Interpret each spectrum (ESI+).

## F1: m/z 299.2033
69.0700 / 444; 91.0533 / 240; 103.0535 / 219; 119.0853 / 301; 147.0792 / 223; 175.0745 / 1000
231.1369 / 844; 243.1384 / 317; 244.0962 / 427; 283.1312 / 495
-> The ion is C20H27O2+. (p = 0.99). Elutes at 9.4 min.
Annotated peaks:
- 69.0700 C5H9+
- 91.0533 C7H7+
- 103.0535 C8H7+
- 119.0853 C9H11+
- 147.0792 C10H11O+
- 175.0745 C11H11O2+
- 231.1369 C15H19O2+ loss of C5H8
- 243.1384 C16H19O2+ loss of C4H8

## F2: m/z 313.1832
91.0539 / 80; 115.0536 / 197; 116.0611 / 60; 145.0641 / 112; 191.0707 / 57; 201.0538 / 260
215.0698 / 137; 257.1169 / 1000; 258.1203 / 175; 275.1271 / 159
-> The ion is C20H25O3+. (p = 0.93). Elutes at 9.4 min.
Annotated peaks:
- 91.0539 C7H7+
- 115.0536 C9H7+
- 145.0641 C10H9O+
- 191.0707 C11H11O3+
- 201.0538 C12H9O3+
- 215.0698 C13H11O3+ loss of C7H14
- 257.1169 C16H17O3+ loss of C4H8

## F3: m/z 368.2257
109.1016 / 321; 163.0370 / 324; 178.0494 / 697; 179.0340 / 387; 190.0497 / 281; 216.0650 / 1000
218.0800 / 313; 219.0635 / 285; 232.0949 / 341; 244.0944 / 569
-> The ion is C23H30NO3+. Likely class: Isoindoles and derivatives. (p = 0.93). Elutes at 9.4 min.
Annotated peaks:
- 109.1016 C8H13+
- 178.0494 C9H8NO3+
- 190.0497 C10H8NO3+
- 216.0650 C12H10NO3+
- 218.0800 C12H12NO3+
- 232.0949 C13H14NO3+

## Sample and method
Species: Stachybotrys
Mass spectrometer: Xevo G2 Q-Tof
Treatment: SAHA (HDAC inhibitor)
Study: Stachybotrys at
